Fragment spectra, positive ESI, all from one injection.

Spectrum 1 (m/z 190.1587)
103.019[26] 123.073[26] 134.096[40](C9H12N+ (loss of C4H8)) 148.112[215](C10H14N+ (loss of C3H6)) 149.023[124] 149.849[26] 167.951[34] 190.159[999](C13H20N+ (precursor))
Result: Composition C13H20N+; not identified further. (p = 0.99). Observed at 5.4 min.

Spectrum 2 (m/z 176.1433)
125.002[49] 128.950[37] 134.096[243](C9H12N+ (loss of C3H6)) 146.961[46] 176.144[999](C12H18N+ (precursor))
Result: Composition C12H18N+; not identified further. (p = 0.97). Observed at 0.1 min.

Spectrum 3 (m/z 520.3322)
89.060[999](C4H9O2+ from *CCOCCO) 133.086[607](C6H13O3+ from *CCOCCOCCO) 177.113[182](C8H17O4+ from *CCOCCOCCOCCO) 182.923[45] 356.054[59] 373.854[51]
Result: undecaethylene glycol, OCCOCCOCCOCCOCCOCCOCCOCCOCCOCCOCCO; C22H46O12, [M+NH4]+. No standard was run. Class: Organooxygen compounds. (p = 0.95). Observed at 2.9 min.
Candidates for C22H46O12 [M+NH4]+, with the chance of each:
undecaethylene glycol, OCCOCCOCCOCCOCCOCCOCCOCCOCCOCCOCCO, p=95%
other, p=5%

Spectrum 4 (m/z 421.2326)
92.062[66](C7H8+•) 96.029[71] 146.982[407](C2H5NaO4P+) 221.055[141](C6H15NaO5P+) 321.143[260](C12H27NaO6P+ (loss of C6H12O)) 334.817[82] 421.233[999](C18H39NaO7P+ (precursor))
Result: Likely formula C18H39O7P ([M+Na]+, ion C18H39NaO7P+). Class: Organic phosphoric acids and derivatives. (p = 0.97). Observed at 6.5 min.
Candidates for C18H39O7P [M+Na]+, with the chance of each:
Tri(butoxyethyl)phosphate, CCCCOCCOP(=O)(OCCOCCCC)OCCOCCCC, p=17%
other, p=83%

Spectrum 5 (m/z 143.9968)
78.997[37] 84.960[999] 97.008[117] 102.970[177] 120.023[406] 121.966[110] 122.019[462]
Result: Not annotated. Observed at 2.1 min.

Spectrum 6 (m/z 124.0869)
82.065[5](C5H8N+ (loss of CH2N2)) 83.060[57](C4H7N2+ (loss of C2H3N)) 84.044[29] 84.056[17](C3H6N3+ (loss of C3H4)) 107.060[31](C6H7N2+ (loss of NH3)) 116.972[6] 124.087[999](C6H10N3+ (precursor))
Result: Composition C6H10N3+; not identified further. Class: Diazines. (p = 1.00). Observed at 9.3 min.

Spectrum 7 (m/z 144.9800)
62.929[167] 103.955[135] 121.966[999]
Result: No annotation. Observed at 10.6 min.

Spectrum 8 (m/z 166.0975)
82.065[81](C5H8N+ (loss of C3H4N2O)) 83.060[60](C4H7N2+ (loss of C4H5NO)) 84.044[101](C4H6NO+ (loss of C4H6N2)) 84.946[42] 102.956[57] 108.044[63](C6H6NO+ (loss of C2H6N2)) 115.964[147] 116.972[70] 121.075[18] 123.092[26](C7H11N2+ (loss of HNCO)) 124.050[37](C5H6N3O+ (loss of C3H6)) 124.087[464](C6H10N3+ (loss of C2H2O)) 125.071[143](C6H9N2O+ (loss of C2H3N)) 125.082[84] 125.964[20] 125.972[69] 126.066[95](C5H8N3O+ (loss of C3H4)) 133.974[39] 142.967[112] 148.087[46](C8H10N3+ (loss of H2O)) 149.071[561](C8H9N2O+ (loss of NH3)) 166.097[999](C8H12N3O+ (precursor))
Result: Composition C8H12N3O+; not identified further. (p = 0.93). Observed at 11.7 min.

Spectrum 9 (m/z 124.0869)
83.060[61](C4H7N2+ (loss of C2H3N)) 84.045[11] 84.056[15](C3H6N3+ (loss of C3H4)) 106.065[9] 107.060[34](C6H7N2+ (loss of NH3)) 116.972[7] 124.087[999](C6H10N3+ (precursor))
Result: Composition C6H10N3+; not identified further. Class: Diazines. (p = 1.00). Observed at 8.7 min.

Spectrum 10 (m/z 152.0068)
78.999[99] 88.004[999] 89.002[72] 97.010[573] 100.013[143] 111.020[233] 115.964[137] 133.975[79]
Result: Unassigned. Observed at 9.9 min.

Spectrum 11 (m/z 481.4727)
105.123[64] 133.914[64] 140.978[67] 182.920[74] 198.186[60](C12H24NO+) 225.232[278](C14H29N2+) 226.216[999](C14H28NO+) 243.243[146](C14H31N2O+) 276.861[73] 281.295[114](C18H37N2+) 282.278[979](C18H36NO+ (loss of C12H25NO)) 283.282[88] 299.307[111](C18H39N2O+ (loss of C12H22O))
Result: Likely formula C30H60N2O2 ([M+H]+, ion C30H61N2O2+). (p = 0.96). Observed at 9.7 min.
Candidates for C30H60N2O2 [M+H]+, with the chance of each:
CCCCCCCCCCCCCCCC(=O)NCCNC(=O)CCCCCCCCCCC (in silico), p=18%
other, p=82%

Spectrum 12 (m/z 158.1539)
57.070[101](C4H9+ (loss of C5H11NO)) 76.933[26] 102.091[433](C5H12NO+ (loss of C4H8)) 117.959[70] 158.154[999](C9H20NO+ (precursor))
Result: Likely formula C9H19NO ([M+H]+, ion C9H20NO+). (p = 0.96). Observed at 4.6 min.

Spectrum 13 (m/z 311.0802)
68.050[66] 92.049[55](C6H6N+) 108.044[415](C6H6NO+) 127.050[28](C5H7N2O2+ (loss of C7H8N2O2S)) 154.061[40](C6H8N3O2+ (loss of C6H7NO2S)) 155.069[57] 156.011[751](C6H6NO2S+ (loss of C6H9N3O2)) 156.077[916](C6H10N3O2+ (loss of C6H5NO2S)) 157.081[32] 173.058[41] 218.023[141](C6H8N3O4S+ (loss of C6H7N)) 230.080[35] 236.033[29] 245.103[175](C12H13N4O2+ (loss of H2O2S)) 311.080[999](C12H15N4O4S+ (precursor))
Result: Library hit: Sulfadimethoxine; C12H14N4O4S; [M+H]+; COc1cc(NS(=O)(=O)c2ccc(N)cc2)nc(OC)n1. Alternative with the same formula: Sulfadoxine (COc1ncnc(NS(=O)(=O)c2ccc(N)cc2)c1OC). Belongs to Benzenoids > Benzene and substituted derivatives. Observed at 3.6 min.

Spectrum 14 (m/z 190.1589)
57.070[38](C4H9+ (loss of C9H11N)) 60.013[35] 148.112[194](C10H14N+ (loss of C3H6)) 149.024[68] 167.951[44] 190.159[999](C13H20N+ (precursor))
Result: Composition C13H20N+; not identified further. (p = 0.95). Observed at 4.8 min.

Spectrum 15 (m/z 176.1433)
74.024[51] 94.069[54] 110.014[49] 110.904[59] 125.002[50] 134.096[333](C9H12N+ (loss of C3H6)) 176.143[999](C12H18N+ (precursor))
Result: Composition C12H18N+; not identified further. (p = 0.95). Observed at 3.5 min.

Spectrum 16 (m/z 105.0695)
53.039[57](C4H5+ (loss of C4H4)) 58.065[22] 64.927[9] 79.054[235](C6H7+ (loss of C2H2)) 95.049[30] 97.008[8] 103.054[189] 105.070[999](C8H9+ (precursor))
Result: Composition C8H9+; not identified further. (p = 1.00). Observed at 4.4 min.

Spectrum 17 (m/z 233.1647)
123.043[19] 148.085[19] 148.112[132](C10H14N+ (loss of C4H7NO)) 162.128[93](C11H16N+ (loss of C3H5NO)) 166.180[21] 174.127[210](C12H16N+ (loss of C2H5NO)) 176.143[42](C12H18N+ (loss of C2H3NO)) 188.143[40](C13H18N+ (loss of CH3NO)) 190.158[35](C13H20N+ (loss of HNCO)) 191.155[24](C12H19N2+ (loss of C2H2O)) 193.152[18] 233.165[999](C14H21N2O+ (precursor))
Result: Likely formula C14H20N2O ([M+H]+, ion C14H21N2O+). (p = 0.79). Observed at 8.5 min.

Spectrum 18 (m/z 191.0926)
83.998[18] 89.973[22] 107.060[40](C6H7N2+ (loss of C3H4N2O)) 108.056[46](C5H6N3+ (loss of C4H5NO)) 109.040[43](C5H5N2O+ (loss of C4H6N2)) 109.075[22] 125.071[26](C6H9N2O+ (loss of C3H2N2)) 148.087[38](C8H10N3+ (loss of HNCO)) 149.071[68](C8H9N2O+ (loss of CH2N2)) 149.082[127](C7H9N4+ (loss of C2H2O)) 150.066[159](C7H8N3O+ (loss of C2H3N)) 163.087[25] 164.082[27](C8H10N3O+ (loss of HCN)) 173.083[44](C9H9N4+ (loss of H2O)) 191.093[999](C9H11N4O+ (precursor))
Result: Composition C9H11N4O+; not identified further. (p = 1.00). Observed at 11.7 min.

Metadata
Organism or sample type: Rattus
Acquired on: Q Exactive
Preparation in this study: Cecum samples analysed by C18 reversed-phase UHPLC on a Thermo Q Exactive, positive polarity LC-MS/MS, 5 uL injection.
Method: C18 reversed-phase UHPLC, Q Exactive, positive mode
Material: standard mix
Run type: standard
Data set: SEED - Rat Cecum
Repository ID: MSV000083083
